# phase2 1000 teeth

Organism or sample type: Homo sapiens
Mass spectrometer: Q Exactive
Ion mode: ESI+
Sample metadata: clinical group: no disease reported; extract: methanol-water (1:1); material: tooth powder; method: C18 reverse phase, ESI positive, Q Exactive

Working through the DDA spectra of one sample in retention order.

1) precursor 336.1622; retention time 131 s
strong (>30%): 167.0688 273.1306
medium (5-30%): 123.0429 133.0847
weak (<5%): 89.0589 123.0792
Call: C14H26NO8+; most likely C14H22O8 as [M+NH4]+. No structure assigned.
Peaks: 89.0589: C4H9O2+ | 123.0429: C7H7O2+ | 133.0847: C6H13O3+ | 167.0688: C9H11O3+ loss of C5H15NO5 | 273.1306: C13H21O6+ loss of CH5NO2

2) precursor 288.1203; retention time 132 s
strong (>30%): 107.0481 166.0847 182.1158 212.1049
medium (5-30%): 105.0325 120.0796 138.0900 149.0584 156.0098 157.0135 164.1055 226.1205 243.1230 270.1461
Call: Composition C16H18NO4+; not identified further.
Peaks: 105.0325: C7H5O+ loss of C9H13NO3 | 107.0481: C7H7O+ loss of C9H11NO3 | 120.0796: C8H10N+ loss of C8H8O4 | 138.0900: C8H12NO+ loss of C8H6O3 | 149.0584: C9H9O2+ loss of C7H9NO2 | 164.1055: C10H14NO+ loss of C6H4O3 | 166.0847: C9H12NO2+ loss of C7H6O2 | 212.1049: C14H14NO+ loss of C2H4O3 | 226.1205: C15H16NO+ loss of CH2O3 | 243.1230: C15H17NO2+•

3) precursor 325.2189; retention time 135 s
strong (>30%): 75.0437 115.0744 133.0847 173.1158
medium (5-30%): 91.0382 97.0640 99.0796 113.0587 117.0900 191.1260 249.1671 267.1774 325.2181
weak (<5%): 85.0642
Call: C15H33O7+; most likely C15H32O7 as [M+H]+. No structure assigned.
Peaks: 75.0437: C3H7O2+ | 91.0382: C3H7O3+ | 97.0640: C6H9O+ | 99.0796: C6H11O+ | 113.0587: C6H9O2+ | 115.0744: C6H11O2+ | 117.0900: C6H13O2+ | 133.0847: C6H13O3+ loss of C9H20O4 | 173.1158: C9H17O3+ loss of C6H16O4 | 191.1260: C9H19O4+ loss of C6H14O3 | 249.1671: C12H25O5+ loss of C3H8O2 | 267.1774: C12H27O6+ loss of C3H6O | 325.2181: C15H33O7+ (precursor)
Candidates for C15H32O7 [M+H]+, with the chance of each: CC(O)COCC(COCC(C)OCC(C)O)OCC(C)O 12% | CC(O)COC(C)COCC(O)COC(C)COC(C)CO 5% | none of these 83%

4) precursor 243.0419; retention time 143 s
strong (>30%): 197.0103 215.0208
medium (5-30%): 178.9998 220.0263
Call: Unknown.

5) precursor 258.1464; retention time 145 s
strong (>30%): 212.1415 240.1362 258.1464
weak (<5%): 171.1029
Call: C16H20NO2+; most likely C16H19NO2 as [M+H]+. No structure assigned.
Peaks: 212.1415: C15H18N+ loss of CH2O2 | 240.1362: C16H18NO+ loss of H2O | 258.1464: C16H20NO2+ (precursor)

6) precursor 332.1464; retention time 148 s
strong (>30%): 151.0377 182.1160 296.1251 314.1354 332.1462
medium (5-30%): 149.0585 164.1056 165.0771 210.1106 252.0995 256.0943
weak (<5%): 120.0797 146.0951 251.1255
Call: C18H22NO5+; most likely C18H21NO5 as [M+H]+. No structure assigned.
Peaks: 120.0797: C8H10N+ | 146.0951: C10H12N+ loss of C8H10O5 | 149.0585: C9H9O2+ loss of C9H13NO3 | 151.0377: C8H7O3+ loss of C10H15NO2 | 164.1056: C10H14NO+ loss of C8H8O4 | 165.0771: C9H11NO2+• | 182.1160: C10H16NO2+ loss of C8H6O3 | 210.1106: C11H16NO3+ loss of C7H6O2 | 251.1255: C14H19O4+ loss of C4H3NO | 252.0995: C16H14NO2+ loss of C2H8O3 | 256.0943: C15H14NO3+ loss of C3H8O2 | 296.1251: C18H18NO3+ loss of 2 H2O | 314.1354: C18H20NO4+ loss of H2O | 332.1462: C18H22NO5+ (precursor)
Candidates for C18H21NO5 [M+H]+, with the chance of each: O=C(O)c1ccc(C(O)c2ccc(N(CCO)CCO)cc2)cc1 (in silico) 12% | none of these 88%

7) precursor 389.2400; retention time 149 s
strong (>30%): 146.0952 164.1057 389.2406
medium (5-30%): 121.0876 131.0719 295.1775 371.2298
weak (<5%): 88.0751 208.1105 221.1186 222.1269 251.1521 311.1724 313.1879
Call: Tentative composition C22H33N2O4+.
Peaks: 121.0876: C8H11N+• | 146.0952: C10H12N+ | 164.1057: C10H14NO+ | 208.1105: C15H14N+ loss of C7H19NO4 | 295.1775: C19H23N2O+ loss of C3H10O3 | 371.2298: C22H31N2O3+ loss of H2O | 389.2406: C22H33N2O4+ (precursor)

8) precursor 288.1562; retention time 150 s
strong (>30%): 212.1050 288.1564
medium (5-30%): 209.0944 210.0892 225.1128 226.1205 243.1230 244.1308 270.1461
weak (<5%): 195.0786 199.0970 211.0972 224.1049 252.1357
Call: C17H22NO3+; most likely C17H21NO3 as [M+H]+. No structure assigned.
Peaks: 195.0786: C14H11O+ loss of C3H11NO2 | 209.0944: C15H13O+ loss of C2H9NO2 | 210.0892: C14H12NO+ loss of C3H10O2 | 212.1050: C14H14NO+ loss of C3H8O2 | 224.1049: C15H14NO+ loss of C2H8O2 | 225.1128: C15H15NO+• | 226.1205: C15H16NO+ loss of C2H6O2 | 243.1230: C15H17NO2+• | 244.1308: C15H18NO2+ loss of C2H4O | 252.1357: C17H18NO+ loss of 2 H2O | 270.1461: C17H20NO2+ loss of H2O | 288.1564: C17H22NO3+ (precursor)

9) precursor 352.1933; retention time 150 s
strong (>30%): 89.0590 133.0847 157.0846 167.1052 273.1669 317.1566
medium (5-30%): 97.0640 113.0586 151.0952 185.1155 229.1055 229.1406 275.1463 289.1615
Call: Tentative composition C15H30NO8+.
Peaks: 89.0590: C4H9O2+ | 97.0640: C6H9O+ | 113.0586: C6H9O2+ | 133.0847: C6H13O3+ | 151.0952: C6H15O4+ | 157.0846: C8H13O3+ loss of C7H17NO5 | 167.1052: C10H15O2+ loss of C5H15NO6 | 185.1155: C10H17O3+ loss of C5H13NO5 | 229.1406: C12H21O4+ loss of C3H9NO4 | 273.1669: C14H25O5+ loss of CH5NO3 | 275.1463: C13H23O6+ loss of C2H7NO2 | 289.1615: C14H25O6+ loss of CH5NO2 | 317.1566: C15H25O7+ loss of H2O + NH3

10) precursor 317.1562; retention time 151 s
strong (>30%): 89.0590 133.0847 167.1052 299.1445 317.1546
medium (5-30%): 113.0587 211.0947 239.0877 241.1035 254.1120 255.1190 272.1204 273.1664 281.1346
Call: Not annotated.

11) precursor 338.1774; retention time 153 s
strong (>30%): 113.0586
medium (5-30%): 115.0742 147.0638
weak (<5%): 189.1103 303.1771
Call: C14H28NO8+; most likely C14H24O8 as [M+NH4]+. No structure assigned. Likely class: Carboxylic acids and derivatives.
Peaks: 113.0586: C6H9O2+ | 115.0742: C6H11O2+ | 147.0638: C6H11O4+ loss of C8H17NO4

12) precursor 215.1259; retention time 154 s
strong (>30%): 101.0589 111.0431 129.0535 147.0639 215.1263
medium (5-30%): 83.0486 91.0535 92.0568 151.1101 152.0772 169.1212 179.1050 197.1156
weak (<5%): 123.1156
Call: C11H19O4+; most likely C11H18O4 as [M+H]+. No structure assigned.
Peaks: 83.0486: C5H7O+ loss of C6H12O3 | 91.0535: C7H7+ loss of C4H12O4 | 101.0589: C5H9O2+ loss of C6H10O2 | 111.0431: C6H7O2+ loss of C5H12O2 | 123.1156: C9H15+ loss of C2H4O4 | 129.0535: C6H9O3+ loss of C5H10O | 147.0639: C6H11O4+ loss of C5H8 | 151.1101: C10H15O+ loss of CH2O2 + H2O | 169.1212: C10H17O2+ loss of CH2O2 | 179.1050: C11H15O2+ loss of 2 H2O | 197.1156: C11H17O3+ loss of H2O | 215.1263: C11H19O4+ (precursor)

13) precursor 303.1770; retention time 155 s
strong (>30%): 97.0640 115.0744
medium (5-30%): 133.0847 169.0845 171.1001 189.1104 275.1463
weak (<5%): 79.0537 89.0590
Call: Tentative composition C15H27O6+.
Peaks: 89.0590: C4H9O2+ | 97.0640: C6H9O+ | 115.0744: C6H11O2+ loss of C9H16O4 | 133.0847: C6H13O3+ loss of C9H14O3 | 169.0845: C9H13O3+ loss of C6H14O3 | 171.1001: C9H15O3+ loss of C6H12O3 | 189.1104: C9H17O4+ loss of C6H10O2 | 275.1463: C13H23O6+ loss of C2H4

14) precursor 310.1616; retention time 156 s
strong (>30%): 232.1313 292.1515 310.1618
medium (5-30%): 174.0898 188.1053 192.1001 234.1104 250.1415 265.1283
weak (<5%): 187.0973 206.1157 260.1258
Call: Composition C16H24NO5+; not identified further.
Peaks: 174.0898: C11H12NO+ loss of C5H12O4 | 188.1053: C12H14NO+ loss of C4H10O4 | 192.1001: C11H14NO2+ loss of C5H10O3 | 232.1313: C14H18NO2+ loss of C2H6O3 | 234.1104: C13H16NO3+ loss of C3H8O2 | 250.1415: C14H20NO3+ loss of C2H4O2 | 292.1515: C16H22NO4+ loss of H2O | 310.1618: C16H24NO5+ (precursor)

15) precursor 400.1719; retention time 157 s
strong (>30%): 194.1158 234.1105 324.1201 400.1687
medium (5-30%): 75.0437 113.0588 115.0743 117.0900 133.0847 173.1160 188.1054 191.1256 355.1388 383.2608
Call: Not annotated.

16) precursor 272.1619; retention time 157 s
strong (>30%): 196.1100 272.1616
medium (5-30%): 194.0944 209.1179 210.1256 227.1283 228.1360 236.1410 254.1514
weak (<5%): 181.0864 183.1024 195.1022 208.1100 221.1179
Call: C17H22NO2+; most likely C17H21NO2 as [M+H]+. No structure assigned.
Peaks: 194.0944: C14H12N+ loss of C3H10O2 | 196.1100: C14H14N+ loss of C3H8O2 | 208.1100: C15H14N+ loss of C2H8O2 | 209.1179: C15H15N+• | 210.1256: C15H16N+ loss of C2H6O2 | 227.1283: C15H17NO+• | 228.1360: C15H18NO+ loss of C2H4O | 236.1410: C17H18N+ loss of 2 H2O | 254.1514: C17H20NO+ loss of H2O | 272.1616: C17H22NO2+ (precursor)

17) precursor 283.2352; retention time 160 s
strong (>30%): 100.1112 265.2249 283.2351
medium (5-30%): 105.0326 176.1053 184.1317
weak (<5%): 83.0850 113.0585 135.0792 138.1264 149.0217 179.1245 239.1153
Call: Composition C16H31N2O2+; not identified further.
Peaks: 83.0850: C6H11+ | 100.1112: C6H14N+ loss of C10H17NO2 | 105.0326: C7H5O+ loss of C9H26N2O | 138.1264: C9H16N+ loss of C7H15NO2 | 184.1317: C10H18NO2+ loss of C6H13N | 265.2249: C16H29N2O+ loss of H2O | 283.2351: C16H31N2O2+ (precursor)

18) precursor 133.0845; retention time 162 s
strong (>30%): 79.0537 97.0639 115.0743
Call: Composition C6H13O3+; not identified further.
Peaks: 79.0537: C6H7+ loss of 3 H2O | 97.0639: C6H9O+ loss of 2 H2O | 115.0743: C6H11O2+ loss of H2O

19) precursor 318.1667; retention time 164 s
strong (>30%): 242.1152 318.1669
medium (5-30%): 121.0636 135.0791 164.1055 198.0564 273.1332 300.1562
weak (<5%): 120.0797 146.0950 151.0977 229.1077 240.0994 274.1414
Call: Composition C18H24NO4+; not identified further.
Peaks: 120.0797: C8H10N+ loss of C10H14O4 | 121.0636: C8H9O+ loss of C10H15NO3 | 135.0791: C9H11O+ loss of C9H13NO3 | 146.0950: C10H12N+ loss of C8H12O4 | 164.1055: C10H14NO+ loss of C8H10O3 | 242.1152: C15H16NO2+ loss of C3H8O2 | 273.1332: C16H19NO3+• | 274.1414: C16H20NO3+ loss of C2H4O | 300.1562: C18H22NO3+ loss of H2O | 318.1669: C18H24NO4+ (precursor)

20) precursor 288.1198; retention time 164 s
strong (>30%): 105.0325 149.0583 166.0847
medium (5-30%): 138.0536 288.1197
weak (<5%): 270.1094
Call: Composition C16H18NO4+; not identified further.
Peaks: 105.0325: C7H5O+ loss of C9H13NO3 | 138.0536: C7H8NO2+ loss of C9H10O2 | 149.0583: C9H9O2+ loss of C7H9NO2 | 166.0847: C9H12NO2+ loss of C7H6O2 | 288.1197: C16H18NO4+ (precursor)
Candidates for C16H17NO4 [M+H]+, with the chance of each: 2-(2-ethyl-3,4-dihydroxypyridin-1-ium-1-yl)ethyl benzoate, CCc1c(O)c(=O)ccn1CCOC(=O)c1ccccc1 (in silico) 8% | O=C(NC(CO)Cc1ccc(O)c(O)c1)c1ccccc1 4% | none of these 88%

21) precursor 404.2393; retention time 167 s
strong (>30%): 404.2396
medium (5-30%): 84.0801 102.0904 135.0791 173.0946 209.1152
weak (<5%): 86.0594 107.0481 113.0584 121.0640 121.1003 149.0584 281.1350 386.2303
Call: C23H34NO5+; most likely C23H33NO5 as [M+H]+. No structure assigned. Likely class: Benzene and substituted derivatives.
Peaks: 84.0801: C5H10N+ | 86.0594: C4H8NO+ | 102.0904: C5H12NO+ | 107.0481: C7H7O+ | 135.0791: C9H11O+ | 173.0946: C12H13O+ | 209.1152: C12H17O3+ loss of C11H17NO2 | 281.1350: C15H21O5+ loss of C8H13N | 386.2303: C23H32NO4+ loss of H2O | 404.2396: C23H34NO5+ (precursor)
Candidates for C23H33NO5 [M+H]+, with the chance of each: CN(C)CC(O)COc1ccc(C(C)(C)c2ccc(OCC(O)CO)cc2)cc1 (in silico) 10% | CCNCC(O)COc1ccc(C(C)(C)c2ccc(OCC(O)CO)cc2)cc1 (in silico) 9% | none of these 81%

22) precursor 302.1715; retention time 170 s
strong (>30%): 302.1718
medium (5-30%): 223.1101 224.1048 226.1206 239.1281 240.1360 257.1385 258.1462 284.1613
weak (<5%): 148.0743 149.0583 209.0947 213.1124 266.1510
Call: C18H24NO3+; most likely C18H23NO3 as [M+H]+. No structure assigned.
Peaks: 148.0743: C9H10NO+ loss of C9H14O2 | 149.0583: C9H9O2+ loss of C9H15NO | 209.0947: C15H13O+ loss of C3H11NO2 | 223.1101: C16H15O+ loss of C2H9NO2 | 224.1048: C15H14NO+ loss of C3H10O2 | 226.1206: C15H16NO+ loss of C3H8O2 | 239.1281: C16H17NO+• | 240.1360: C16H18NO+ loss of C2H6O2 | 257.1385: C16H19NO2+• | 258.1462: C16H20NO2+ loss of C2H4O | 266.1510: C18H20NO+ loss of 2 H2O | 284.1613: C18H22NO2+ loss of H2O | 302.1718: C18H24NO3+ (precursor)

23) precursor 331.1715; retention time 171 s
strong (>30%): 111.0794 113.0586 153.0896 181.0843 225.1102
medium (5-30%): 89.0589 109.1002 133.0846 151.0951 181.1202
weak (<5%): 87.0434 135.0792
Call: Tentative composition C16H27O7+.
Peaks: 87.0434: C4H7O2+ | 89.0589: C4H9O2+ | 109.1002: C8H13+ | 111.0794: C7H11O+ | 113.0586: C6H9O2+ | 133.0846: C6H13O3+ loss of C10H14O4 | 151.0951: C6H15O4+ loss of C10H12O3 | 153.0896: C9H13O2+ loss of C7H14O5 | 181.0843: C10H13O3+ loss of C6H14O4 | 181.1202: C11H17O2+ loss of C5H10O5 | 225.1102: C12H17O4+ loss of C4H10O3

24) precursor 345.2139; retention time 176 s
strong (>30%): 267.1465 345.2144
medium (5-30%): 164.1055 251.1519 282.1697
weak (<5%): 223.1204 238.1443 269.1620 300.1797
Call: C20H29N2O3+; most likely C20H28N2O3 as [M+H]+. No structure assigned.
Peaks: 164.1055: C10H14NO+ loss of C10H15NO2 | 251.1519: C17H19N2+ loss of C3H10O3 | 267.1465: C17H19N2O+ loss of C3H10O2 | 269.1620: C17H21N2O+ loss of C3H8O2 | 282.1697: C18H22N2O+• | 345.2144: C20H29N2O3+ (precursor)

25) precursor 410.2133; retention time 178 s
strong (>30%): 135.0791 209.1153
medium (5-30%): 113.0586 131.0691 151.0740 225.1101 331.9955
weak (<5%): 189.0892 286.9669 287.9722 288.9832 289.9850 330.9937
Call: C21H32NO7+; most likely C21H28O7 as [M+NH4]+. No structure assigned.
Peaks: 113.0586: C6H9O2+ | 131.0691: C6H11O3+ | 135.0791: C9H11O+ | 151.0740: C9H11O2+ | 189.0892: C12H13O2+ | 209.1153: C12H17O3+ | 225.1101: C12H17O4+ loss of C9H15NO3
Candidates for C21H28O7 [M+NH4]+, with the chance of each: CC(C)(c1ccc(OCC(O)CO)cc1)c1ccc(OCC(O)COO)cc1 (in silico) 9% | CC(C)(c1ccc(OCC(O)CO)cc1)c1ccc(OCC(CO)OO)cc1 (in silico) 3% | CC(C)(c1ccc(OCC(O)CO)cc1)c1ccc(OCC(O)CO)cc1O (in silico) 3% | none of these 85%

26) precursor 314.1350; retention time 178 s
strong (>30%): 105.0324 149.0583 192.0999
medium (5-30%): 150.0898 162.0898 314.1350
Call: Composition C18H20NO4+; not identified further. Likely class: Benzene and substituted derivatives.
Peaks: 105.0324: C7H5O+ | 149.0583: C9H9O2+ loss of C9H11NO2 | 150.0898: C9H12NO+ loss of C9H8O3 | 162.0898: C10H12NO+ loss of C8H8O3 | 192.0999: C11H14NO2+ loss of C7H6O2 | 314.1350: C18H20NO4+ (precursor)

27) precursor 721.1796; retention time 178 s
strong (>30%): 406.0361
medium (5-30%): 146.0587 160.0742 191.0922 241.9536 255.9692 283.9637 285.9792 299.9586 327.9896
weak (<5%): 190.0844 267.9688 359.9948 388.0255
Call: Unknown.

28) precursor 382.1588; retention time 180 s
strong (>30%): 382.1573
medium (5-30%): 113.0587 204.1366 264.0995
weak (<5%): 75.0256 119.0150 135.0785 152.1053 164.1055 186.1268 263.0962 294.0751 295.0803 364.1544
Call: C20H25NNaO5+; most likely C20H25NO5 as [M+Na]+. No structure assigned. This ion alone may not settle the call.
Peaks: 113.0587: C6H9O2+ | 135.0785: C9H11O+ | 152.1053: C9H14NO+ | 164.1055: C10H14NO+ | 186.1268: C13H16N+ loss of C7H9NaO5 | 204.1366: C13H18NO+ loss of C7H7NaO4 | 264.0995: C17H14NO2+ loss of C3H11NaO3 | 382.1573: C20H25NNaO5+ (precursor)

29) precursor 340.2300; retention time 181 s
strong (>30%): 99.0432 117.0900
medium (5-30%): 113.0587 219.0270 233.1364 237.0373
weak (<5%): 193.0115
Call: C15H34NO7+; most likely C15H30O7 as [M+NH4]+. No structure assigned.
Peaks: 99.0432: C5H7O2+ | 113.0587: C6H9O2+ | 117.0900: C6H13O2+
Candidates for C15H30O7 [M+NH4]+, with the chance of each: CCOCCOCCOCCC(=O)OCCOCCOCC (in silico) 20% | none of these 80%

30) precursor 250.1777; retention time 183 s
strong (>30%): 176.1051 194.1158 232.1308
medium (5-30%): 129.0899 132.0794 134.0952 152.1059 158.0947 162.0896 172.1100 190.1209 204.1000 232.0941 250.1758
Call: C15H24NO2+; most likely C15H23NO2 as [M+H]+. No structure assigned.
Peaks: 129.0899: C7H13O2+ loss of C8H11N | 132.0794: C9H10N+ loss of C6H14O2 | 134.0952: C9H12N+ loss of C6H12O2 | 152.1059: C9H14NO+ loss of C6H10O | 162.0896: C10H12NO+ loss of C5H12O | 172.1100: C12H14N+ loss of C3H10O2 | 176.1051: C11H14NO+ loss of C4H10O | 190.1209: C12H16NO+ loss of C3H8O | 194.1158: C11H16NO2+ loss of C4H8 | 250.1758: C15H24NO2+ (precursor)

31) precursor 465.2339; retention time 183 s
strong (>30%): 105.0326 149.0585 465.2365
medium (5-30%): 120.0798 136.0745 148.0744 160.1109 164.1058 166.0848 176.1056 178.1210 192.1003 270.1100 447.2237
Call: C27H33N2O5+; most likely C27H32N2O5 as [M+H]+. No structure assigned. Likely class: Benzene and substituted derivatives.
Peaks: 105.0326: C7H5O+ | 120.0798: C8H10N+ | 136.0745: C8H10NO+ | 148.0744: C9H10NO+ | 149.0585: C9H9O2+ | 160.1109: C11H14N+ | 164.1058: C10H14NO+ | 166.0848: C9H12NO2+ | 176.1056: C11H14NO+ | 178.1210: C11H16NO+ | 192.1003: C11H14NO2+ | 270.1100: C16H16NO3+ loss of C11H17NO2 | 447.2237: C27H31N2O4+ loss of H2O | 465.2365: C27H33N2O5+ (precursor)

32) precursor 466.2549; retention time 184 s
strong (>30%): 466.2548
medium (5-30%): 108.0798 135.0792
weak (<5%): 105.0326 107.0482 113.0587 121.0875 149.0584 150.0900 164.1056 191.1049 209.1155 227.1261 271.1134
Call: Formula only (level 4): C28H35NO5, [M+H]+.
Peaks: 105.0326: C7H5O+ | 107.0482: C7H7O+ | 108.0798: C7H10N+ | 113.0587: C6H9O2+ | 121.0875: C8H11N+• | 135.0792: C9H11O+ | 149.0584: C9H9O2+ | 150.0900: C9H12NO+ | 164.1056: C10H14NO+ | 191.1049: C12H15O2+ | 209.1155: C12H17O3+ | 227.1261: C12H19O4+ | 466.2548: C28H36NO5+ (precursor)

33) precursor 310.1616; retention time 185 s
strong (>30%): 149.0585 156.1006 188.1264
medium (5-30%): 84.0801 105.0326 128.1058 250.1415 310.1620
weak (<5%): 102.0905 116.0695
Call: Tentative composition C16H24NO5+.
Peaks: 84.0801: C5H10N+ | 105.0326: C7H5O+ | 128.1058: C7H14NO+ loss of C9H10O4 | 149.0585: C9H9O2+ loss of C7H15NO3 | 156.1006: C8H14NO2+ loss of C8H10O3 | 188.1264: C9H18NO3+ loss of C7H6O2 | 250.1415: C14H20NO3+ loss of C2H4O2 | 310.1620: C16H24NO5+ (precursor)
